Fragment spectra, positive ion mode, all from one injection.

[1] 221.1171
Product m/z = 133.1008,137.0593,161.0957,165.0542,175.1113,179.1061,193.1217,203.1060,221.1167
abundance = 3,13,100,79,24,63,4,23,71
ion = -,C8H9O2+,C11H13O+,C9H9O3+,C12H15O+,C11H15O2+,-,C13H15O2+,C13H17O3+ precursor
ID: Ion formula C13H17O3+; adduct and structure open. RT = 10.3 min

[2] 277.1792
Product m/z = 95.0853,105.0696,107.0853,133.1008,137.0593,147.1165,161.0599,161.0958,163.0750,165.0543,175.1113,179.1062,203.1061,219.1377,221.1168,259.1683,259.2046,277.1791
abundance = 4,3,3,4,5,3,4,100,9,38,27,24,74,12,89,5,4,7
ion = -,-,-,-,C8H9O2+,-,-,C11H13O+,C10H11O2+,C9H9O3+,C12H15O+,C11H15O2+,C13H15O2+,C14H19O2+,C13H17O3+,C17H23O2+,-,C17H25O3+ precursor
ID: Ion formula C17H25O3+; adduct and structure open. RT = 10.3 min

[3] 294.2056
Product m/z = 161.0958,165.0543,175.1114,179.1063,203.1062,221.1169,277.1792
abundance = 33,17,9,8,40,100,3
ion = C11H13O+,C9H9O3+,C12H15O+,C11H15O2+,-,C13H17O3+,-
ID: Ion formula C17H28NO3+; adduct and structure open. RT = 10.4 min

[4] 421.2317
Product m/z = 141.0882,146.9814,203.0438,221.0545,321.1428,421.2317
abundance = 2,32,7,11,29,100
ion = C6H14NaO2+,C2H5NaO4P+,C6H13NaO4P+,C6H15NaO5P+,C12H27NaO6P+,C18H39NaO7P+ precursor
ID: Ion C18H39NaO7P+, likely [M+Na]+ of C18H39O7P; structure open. Class: Organic phosphoric acids and derivatives. RT = 10.4 min.
Ranked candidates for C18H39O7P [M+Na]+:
- Tri(butoxyethyl)phosphate, CCCCOCCOP(=O)(OCCOCCCC)OCCOCCCC, p=17%
- other, p=83%

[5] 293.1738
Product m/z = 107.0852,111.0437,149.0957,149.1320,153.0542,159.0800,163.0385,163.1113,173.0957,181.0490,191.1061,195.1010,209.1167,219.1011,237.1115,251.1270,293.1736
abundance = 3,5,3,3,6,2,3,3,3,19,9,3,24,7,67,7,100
ion = -,C6H7O2+,C10H13O+,-,C8H9O3+,-,-,-,C12H13O+,C9H9O4+,C12H15O2+,C11H15O3+,C12H17O3+,C13H15O3+,C13H17O4+,C14H19O4+,C17H25O4+ precursor
ID: Ion formula C17H25O4+; adduct and structure open. RT = 10.4 min

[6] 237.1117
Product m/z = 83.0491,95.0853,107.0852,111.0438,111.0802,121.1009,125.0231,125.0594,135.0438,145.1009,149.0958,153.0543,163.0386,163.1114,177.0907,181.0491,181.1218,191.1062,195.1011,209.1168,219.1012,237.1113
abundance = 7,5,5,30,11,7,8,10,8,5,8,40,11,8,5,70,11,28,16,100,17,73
ion = C5H7O+,C7H11+,C8H11+,C6H7O2+,C7H11O+,-,C6H5O3+,C7H9O2+,C8H7O2+,-,C10H13O+,C8H9O3+,C9H7O3+,C11H15O+,C11H13O2+,C9H9O4+,C11H17O2+,C12H15O2+,C11H15O3+,C12H17O3+,C13H15O3+,C13H17O4+ precursor
ID: Ion formula C13H17O4+; adduct and structure open. RT = 10.4 min

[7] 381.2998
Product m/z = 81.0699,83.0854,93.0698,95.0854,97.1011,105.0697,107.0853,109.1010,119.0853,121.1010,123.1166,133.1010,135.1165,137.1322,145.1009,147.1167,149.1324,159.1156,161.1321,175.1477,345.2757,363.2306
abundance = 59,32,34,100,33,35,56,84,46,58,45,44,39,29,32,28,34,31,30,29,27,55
ion = C6H9+,C6H11+,C7H9+,C7H11+,C7H13+,C8H9+,C8H11+,C8H13+,C9H11+,-,C9H15+,-,C10H15+,C10H17+,-,C11H15+,C11H17+,-,C12H17+,C13H19+,-,-
ID: Ion C23H41O4+, likely [M+H]+ of C23H40O4; structure open. RT = 10.5 min

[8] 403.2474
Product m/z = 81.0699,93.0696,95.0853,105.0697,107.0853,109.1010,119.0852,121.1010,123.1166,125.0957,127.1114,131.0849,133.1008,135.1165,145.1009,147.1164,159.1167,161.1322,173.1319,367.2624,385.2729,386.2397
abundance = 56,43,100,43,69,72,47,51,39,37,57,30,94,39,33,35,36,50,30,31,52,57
ion = C6H9+,C7H9+,C7H11+,C8H9+,C8H11+,C8H13+,C9H11+,-,C9H15+,C8H13O+,C8H15O+,C10H11+,-,C10H15+,-,C11H15+,-,C12H17+,C13H17+,-,-,-
ID: Ion formula C24H35O5+; adduct and structure open. RT = 10.5 min

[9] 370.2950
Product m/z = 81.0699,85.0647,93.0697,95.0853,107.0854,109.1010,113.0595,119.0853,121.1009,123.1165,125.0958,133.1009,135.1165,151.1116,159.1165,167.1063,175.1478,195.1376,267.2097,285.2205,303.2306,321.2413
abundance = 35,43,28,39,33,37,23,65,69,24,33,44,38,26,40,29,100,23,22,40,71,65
ion = C6H9+,C5H9O+,C7H9+,C7H11+,C8H11+,C8H13+,C6H9O2+,C9H11+,-,C9H15+,C8H13O+,-,C10H15+,C10H15O+,-,C10H15O2+,C13H19+,C12H19O2+,C20H27+,C20H29O+,C20H31O2+,C20H33O3+
ID: Ion formula C21H40NO4+; adduct and structure open. RT = 10.5 min

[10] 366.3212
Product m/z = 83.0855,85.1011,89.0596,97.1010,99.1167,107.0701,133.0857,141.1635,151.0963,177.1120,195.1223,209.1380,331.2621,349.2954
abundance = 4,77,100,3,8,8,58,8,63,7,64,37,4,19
ion = -,C6H13+,-,-,C7H15+,C4H11O3+,-,C10H21+,C6H15O4+,-,C8H19O5+,C9H21O5+,-,C19H41O5+
ID: Ion C19H44NO5+, likely [M+NH4]+ of C19H40O5; structure open. RT = 10.6 min.
Ranked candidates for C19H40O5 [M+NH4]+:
- 2-[2-[2-(2-undecoxyethoxy)ethoxy]ethoxy]ethanol, CCCCCCCCCCCOCCOCCOCCOCCO, p=49%
- other, p=51%

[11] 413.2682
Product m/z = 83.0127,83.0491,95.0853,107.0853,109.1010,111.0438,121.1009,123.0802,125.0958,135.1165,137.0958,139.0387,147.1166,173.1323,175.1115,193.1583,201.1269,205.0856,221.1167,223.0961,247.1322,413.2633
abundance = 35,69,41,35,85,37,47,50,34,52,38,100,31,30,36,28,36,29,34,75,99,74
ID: Unassigned. RT = 10.7 min

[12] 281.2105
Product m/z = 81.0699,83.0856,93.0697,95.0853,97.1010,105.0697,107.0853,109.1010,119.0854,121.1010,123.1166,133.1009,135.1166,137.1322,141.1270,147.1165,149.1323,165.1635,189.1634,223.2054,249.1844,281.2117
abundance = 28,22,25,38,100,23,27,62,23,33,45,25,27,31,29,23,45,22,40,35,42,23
ion = C6H9+,C6H11+,C7H9+,C7H11+,C7H13+,C8H9+,C8H11+,C8H13+,C9H11+,-,C9H15+,-,C10H15+,C10H17+,C9H17O+,C11H15+,C11H17+,C12H21+,C14H21+,C15H27O+,C16H25O2+,C17H29O3+ precursor
ID: Ion formula C17H29O3+; adduct and structure open. RT = 10.7 min

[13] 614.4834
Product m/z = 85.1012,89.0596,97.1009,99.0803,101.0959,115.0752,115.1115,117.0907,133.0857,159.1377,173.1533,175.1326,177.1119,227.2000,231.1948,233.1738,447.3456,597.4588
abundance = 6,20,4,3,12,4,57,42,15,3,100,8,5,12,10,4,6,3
ion = C6H13+,C4H9O2+,C7H13+,-,C6H13O+,C6H11O2+,C7H15O+,C6H13O2+,-,-,C10H21O2+,C9H19O3+,C8H17O4+,C14H27O2+,C13H27O3+,-,-,-
ID: Ion C31H68NO10+, likely [M+NH4]+ of C31H64O10; structure open. Class: Organooxygen compounds. RT = 10.8 min.
Ranked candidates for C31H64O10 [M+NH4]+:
- CCCCOCC(C)OCC(C)OCC(C)OCC(C)OCC(C)OCC(C)OCC(C)OCC(C)OCC(C)O, p=43%
- CCCCOC(C)COC(C)COC(C)COC(C)COC(C)COC(C)COC(C)COC(C)COC(C)CO, p=14%
- other, p=43%

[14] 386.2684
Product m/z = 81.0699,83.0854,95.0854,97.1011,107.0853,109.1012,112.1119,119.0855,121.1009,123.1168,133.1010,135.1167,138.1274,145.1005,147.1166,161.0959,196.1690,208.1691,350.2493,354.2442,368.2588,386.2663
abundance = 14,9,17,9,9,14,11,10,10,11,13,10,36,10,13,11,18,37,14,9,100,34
ion = C6H9+,C6H11+,C7H11+,C7H13+,C8H11+,C8H13+,C7H14N+,C9H11+,-,C9H15+,-,C10H15+,C9H16N+,-,C11H15+,C11H13O+,C12H22NO+,C13H22NO+,-,-,C24H34NO2+,C24H36NO3+ precursor
ID: Ion formula C24H36NO3+; adduct and structure open. RT = 10.9 min

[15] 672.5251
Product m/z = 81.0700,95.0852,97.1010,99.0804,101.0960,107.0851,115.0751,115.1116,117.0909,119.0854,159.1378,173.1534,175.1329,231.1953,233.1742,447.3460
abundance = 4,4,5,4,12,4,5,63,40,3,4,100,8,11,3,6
ion = -,C7H11+,C7H13+,-,C6H13O+,-,C6H11O2+,C7H15O+,C6H13O2+,-,C9H19O2+,C10H21O2+,C9H19O3+,C13H27O3+,-,-
ID: Ion C34H74NO11+, likely [M+NH4]+ of C34H70O11; structure open. RT = 10.9 min.
Ranked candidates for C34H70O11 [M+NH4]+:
- CCCCOC(C)COC(C)COC(C)COC(C)COC(C)COC(C)COC(C)COC(C)COC(C)COC(C)CO, p=15%
- CCCCOCC(C)OCC(C)OCC(C)OCC(C)OCC(C)OCC(C)OCC(C)OCC(C)OCC(C)OCC(C)O (in silico), p=12%
- other, p=73%

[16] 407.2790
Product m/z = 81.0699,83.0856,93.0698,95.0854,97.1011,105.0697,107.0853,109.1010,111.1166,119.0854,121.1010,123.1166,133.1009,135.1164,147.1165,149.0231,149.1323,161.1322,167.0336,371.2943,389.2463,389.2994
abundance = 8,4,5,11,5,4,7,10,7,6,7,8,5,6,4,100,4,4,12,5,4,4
ion = C6H9+,C6H11+,C7H9+,C7H11+,C7H13+,C8H9+,C8H11+,C8H13+,C8H15+,C9H11+,-,C9H15+,-,C10H15+,C11H15+,C8H5O3+,C11H17+,C12H17+,C8H7O4+,-,-,-
ID: Ion formula C24H39O5+; adduct and structure open. RT = 10.9 min

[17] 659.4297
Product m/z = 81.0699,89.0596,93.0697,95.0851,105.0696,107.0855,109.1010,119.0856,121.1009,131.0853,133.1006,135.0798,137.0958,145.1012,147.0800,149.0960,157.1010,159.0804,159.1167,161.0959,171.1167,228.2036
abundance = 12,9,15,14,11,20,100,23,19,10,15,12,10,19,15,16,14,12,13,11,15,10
ion = C6H9+,-,C7H9+,C7H11+,C8H9+,C8H11+,C8H13+,C9H11+,-,C10H11+,-,C9H11O+,C9H13O+,-,C10H11O+,C10H13O+,C12H13+,C11H11O+,-,C11H13O+,C13H15+,-
ID: Formula C42H58O6, ion [M+H]+. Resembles Fucoxanthin (CC(=O)OC1CC(C)(C)C(=C=CC(C)=CC=CC(C)=CC=CC=C(C)C=CC=C(C)C(=O)CC23OC2(C)CC(O)CC3(C)C)C(C)(O)C1) but not peak for peak; possibly an isomer. RT = 11.0 min

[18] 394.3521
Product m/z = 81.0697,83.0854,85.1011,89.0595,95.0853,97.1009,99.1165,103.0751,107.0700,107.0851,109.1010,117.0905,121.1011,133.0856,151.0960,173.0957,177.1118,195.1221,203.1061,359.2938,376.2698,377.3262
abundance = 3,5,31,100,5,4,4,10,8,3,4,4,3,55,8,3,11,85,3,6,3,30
ion = -,C6H11+,C6H13+,-,C7H11+,-,-,C5H11O2+,C4H11O3+,-,C8H13+,C6H13O2+,-,-,C6H15O4+,-,-,C8H19O5+,-,-,-,C21H45O5+
ID: Ion C21H48NO5+, likely [M+NH4]+ of C21H44O5; structure open. RT = 11.0 min.
Ranked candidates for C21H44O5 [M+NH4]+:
- 2-[2-[2-(2-tridecoxyethoxy)ethoxy]ethoxy]ethanol, CCCCCCCCCCCCCOCCOCCOCCOCCO, p=13%
- 2-[2-[2-(2-tridecan-7-yloxyethoxy)ethoxy]ethoxy]ethanol, CCCCCCC(CCCCCC)OCCOCCOCCOCCO, p=6%
- CCCCCCCCCCCC(C)OCCOCCOCCOCCO (in silico), p=4%
- other, p=77%

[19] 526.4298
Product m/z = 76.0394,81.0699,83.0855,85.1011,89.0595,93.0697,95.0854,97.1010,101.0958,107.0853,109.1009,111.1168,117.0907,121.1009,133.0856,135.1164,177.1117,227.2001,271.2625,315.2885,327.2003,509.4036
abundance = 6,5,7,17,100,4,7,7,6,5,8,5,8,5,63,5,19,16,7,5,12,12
ion = -,C6H9+,C6H11+,C6H13+,-,C7H9+,C7H11+,C7H13+,C6H13O+,C8H11+,C8H13+,C8H15+,C6H13O2+,-,-,C10H15+,-,C14H27O2+,C17H35O2+,-,C14H31O8+,C27H57O8+
ID: Ion C27H60NO8+, likely [M+NH4]+ of C27H56O8; structure open. RT = 11.1 min.
Ranked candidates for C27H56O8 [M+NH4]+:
- CCCCCCCCCCCCCOCCOCCOCCOCCOCCOCCOCCO, p=30%
- CC(C)CCCCCCCCCCOCCOCCOCCOCCOCCOCCOCCO, p=16%
- other, p=54%

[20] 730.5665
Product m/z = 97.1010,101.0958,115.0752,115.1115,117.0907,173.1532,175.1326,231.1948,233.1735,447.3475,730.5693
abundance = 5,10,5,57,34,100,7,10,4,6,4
ion = C7H13+,C6H13O+,C6H11O2+,C7H15O+,C6H13O2+,C10H21O2+,C9H19O3+,C13H27O3+,-,-,C37H80NO12+ precursor
ID: Ion C37H80NO12+, likely [M+NH4]+ of C37H76O12; structure open. RT = 11.1 min.
Ranked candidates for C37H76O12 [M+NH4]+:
- CCCCOCC(C)OCC(C)OCC(C)OCC(C)OCC(C)OCC(C)OCC(C)OCC(C)OCC(C)OCC(C)OCC(C)O, p=38%
- CCCCOC(C)COC(C)COC(C)COC(C)COC(C)COC(C)COC(C)COC(C)COC(C)COC(C)COC(C)CO, p=13%
- CCCCOCCCOCCCOCCCOCCCOCCCOCCCOCCCOCCCOCCCOCCCOCCCO, p=3%
- other, p=46%

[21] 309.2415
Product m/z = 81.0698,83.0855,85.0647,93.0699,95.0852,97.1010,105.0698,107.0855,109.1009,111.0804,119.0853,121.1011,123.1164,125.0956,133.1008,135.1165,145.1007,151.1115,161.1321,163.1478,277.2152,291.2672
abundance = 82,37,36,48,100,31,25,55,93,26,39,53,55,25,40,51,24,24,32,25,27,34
ion = C6H9+,C6H11+,C5H9O+,C7H9+,C7H11+,C7H13+,C8H9+,C8H11+,C8H13+,C7H11O+,C9H11+,-,C9H15+,C8H13O+,-,C10H15+,-,C10H15O+,C12H17+,C12H19+,C18H29O2+,-
ID: Ion formula C19H33O3+; adduct and structure open. RT = 11.1 min

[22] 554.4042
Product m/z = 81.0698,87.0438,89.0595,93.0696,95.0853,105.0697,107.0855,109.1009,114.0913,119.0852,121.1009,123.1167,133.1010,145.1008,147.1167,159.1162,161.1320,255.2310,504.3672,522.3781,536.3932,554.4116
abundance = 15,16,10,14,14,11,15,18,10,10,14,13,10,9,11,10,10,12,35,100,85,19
ion = C6H9+,C4H7O2+,-,C7H9+,C7H11+,C8H9+,C8H11+,C8H13+,C6H12NO+,C9H11+,-,C9H15+,-,-,C11H15+,-,C12H17+,C16H31O2+,C30H50NO5+,C30H52NO6+,C31H54NO6+,-
ID: Ion formula C31H56NO7+; adduct and structure open. RT = 11.1 min

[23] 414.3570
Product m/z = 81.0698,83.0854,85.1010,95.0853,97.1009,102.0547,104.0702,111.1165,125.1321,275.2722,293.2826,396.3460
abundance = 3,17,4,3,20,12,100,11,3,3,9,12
ion = -,C6H11+,C6H13+,-,C7H13+,C4H8NO2+,C4H10NO2+,C8H15+,-,-,C20H37O+,C24H46NO3+
ID: Ion formula C24H48NO4+; adduct and structure open. RT = 11.1 min

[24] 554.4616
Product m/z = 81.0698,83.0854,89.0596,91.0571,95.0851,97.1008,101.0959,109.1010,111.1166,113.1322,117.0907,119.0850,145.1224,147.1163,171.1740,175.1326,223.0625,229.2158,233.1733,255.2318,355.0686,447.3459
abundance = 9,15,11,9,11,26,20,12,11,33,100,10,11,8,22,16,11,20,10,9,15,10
ion = C6H9+,C6H11+,-,-,C7H11+,C7H13+,C6H13O+,C8H13+,C8H15+,C8H17+,C6H13O2+,C9H11+,C8H17O2+,C11H15+,C11H23O+,C9H19O3+,-,C14H29O2+,C12H25O4+,C16H31O2+,-,-
ID: Ion C29H64NO8+, likely [M+NH4]+ of C29H60O8; structure open. Class: Organooxygen compounds. RT = 11.3 min.
Ranked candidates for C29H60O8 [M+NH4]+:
- CCCCCCCCOCC(C)OCC(C)OCC(C)OCC(C)OCC(C)OCC(C)OCC(C)O (in silico), p=14%
- other, p=86%

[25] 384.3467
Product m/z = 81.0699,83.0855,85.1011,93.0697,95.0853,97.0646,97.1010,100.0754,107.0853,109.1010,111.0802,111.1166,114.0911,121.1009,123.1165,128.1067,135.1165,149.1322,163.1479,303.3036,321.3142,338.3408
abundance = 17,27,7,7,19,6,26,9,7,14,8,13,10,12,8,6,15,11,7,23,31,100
ion = C6H9+,C6H11+,C6H13+,C7H9+,C7H11+,C6H9O+,C7H13+,C5H10NO+,C8H11+,C8H13+,C7H11O+,C8H15+,C6H12NO+,-,C9H15+,C7H14NO+,C10H15+,C11H17+,C12H19+,C22H39+,C22H41O+,C22H44NO+
ID: Ion C23H46NO3+, likely [M+H]+ of C23H45NO3; structure open. RT = 11.4 min.
Ranked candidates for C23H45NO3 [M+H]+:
- 23-amino-23-oxotricosanoic acid, NC(=O)CCCCCCCCCCCCCCCCCCCCCC(=O)O, p=14%
- other, p=86%
